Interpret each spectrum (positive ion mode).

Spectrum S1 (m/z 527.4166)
strong (>30%): 527.4166 [C28H55N4O5+ (precursor)] 100.0757 [C5H10NO+] 171.1493 [C9H19N2O+]
medium (5-30%): 298.2376 [C17H32NO3+]
weak (<5%): 411.3218 [C23H43N2O4+] 509.4057 [C28H53N4O4+ (loss of H2O)] 510.3934 485.4067 428.3496 369.3102 72.0811
-> Formula only (level 4): C28H54N4O5, [M+H]+. Elutes at 243 s.

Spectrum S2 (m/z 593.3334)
strong (>30%): 300.1827 [C18H24N2O2+•] 299.1764 [C18H23N2O2+] 593.3365 [C33H45N4O6+ (precursor)]
medium (5-30%): 285.1594 [C17H21N2O2+] 301.1864 469.2631 197.0789 220.8923 405.9073 82.8683 224.9993 96.1203 80.8897
-> Likely formula C33H44N4O6 ([M+H]+, ion C33H45N4O6+). Class: Tetrapyrroles and derivatives. Confidence 0.92. Elutes at 245 s.
Chance of each structure for C33H44N4O6 [M+H]+: Urobilinogen, CCC1=C(C)C(Cc2[nH]c(Cc3[nH]c(CC4NC(=O)C(C)=C4CC)c(C)c3CCC(=O)O)c(CCC(=O)O)c2C)NC1=O: 49% | CCC=C(C)C(Cc1[nH]c(C=C2N=C(CC3NC(=O)C(C)=C3CC)C(C)=C2CCC(=O)O)c(CCC(=O)O)c1C)NC=O: 4% | something else: 47%

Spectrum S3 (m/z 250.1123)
strong (>30%): 182.0495 [C6H8N5S+ (loss of C5H8)] 250.1124 [C11H16N5S+ (precursor)]
medium (5-30%): 194.0495 [C7H8N5S+ (loss of C4H8)] 69.0703 [C5H9+] 121.1012 95.0859 [C7H11+] 79.0545 [C6H7+] 81.0701 [C6H9+] 107.0854 [C8H11+] 93.0698 [C7H9+] 67.0546 [C5H7+] 193.0832 209.1384 94.0564
-> Likely formula C11H15N5S ([M+H]+, ion C11H16N5S+). Confidence 0.94. Elutes at 252 s.
Chance of each structure for C11H15N5S [M+H]+: N-(3-methylbut-2-enyl)-2-methylsulfanyl-7H-purin-6-amine, CSc1nc(NCC=C(C)C)c2[nH]cnc2n1: 52% | something else: 48%

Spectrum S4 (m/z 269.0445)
strong (>30%): 269.0448 [C15H9O5+ (precursor)]
medium (5-30%): 197.0590 [C13H9O2+ (loss of C2O3)] 241.0505 [C14H9O4+ (loss of CO)] 82.0614
-> Ion formula C15H9O5+; adduct and structure open. Confidence 0.93. Elutes at 252 s.
Chance of each structure for C15H8O5 [M+H]+: 3,8-dihydroxy-[1]benzofuro[3,2-c]chromen-6-one, O=c1oc2cc(O)ccc2c2oc3ccc(O)cc3c12: 19% | 4-formyloxy-9-oxofluorene-2-carboxylic acid, O=COc1cc(C(=O)O)cc2c1-c1ccccc1C2=O: 5% | something else: 76%

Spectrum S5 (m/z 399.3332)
strong (>30%): 399.3324 [C21H43N4O3+ (precursor)]
medium (5-30%): 312.2536 [C18H34NO3+ (loss of C3H9N3)] 336.2654 [C19H34N3O2+ (loss of C2H9NO)] 72.0810 [C4H10N+] 294.2421 [C18H32NO2+]
weak (<5%): 115.0867 [C5H11N2O+] 311.2693 [C18H35N2O2+ (loss of C3H8N2O)] 382.3105 114.1022 [C5H12N3+] 143.1180 [C7H15N2O+] 316.2851 [C18H38NO3+ (loss of C3H5N3)] 293.2583 [C18H33N2O+] 70.0653 [C4H8N+]
-> Likely formula C21H42N4O3 ([M+H]+, ion C21H43N4O3+). Confidence 0.88. Elutes at 253 s.

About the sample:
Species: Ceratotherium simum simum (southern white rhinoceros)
Mass spectrometer: Q Exactive
Study design: Fecal extracts from rhinoceroses were profiled by untargeted LC-MS/MS. Samples come from two sites (a US zoo and a population) and span several collection dates, with blanks, QC and standards included.
Sample metadata: latitude and longitude as deposited: 32.88 N, 117.23 W; sex: female; material: feces; method: C18 reverse phase, positive ESI, Q Exactive; setting: zoo; health: healthy; extract: methanol-water (1:1)
Study: SD Zoo - Rhino fecal samples 2019
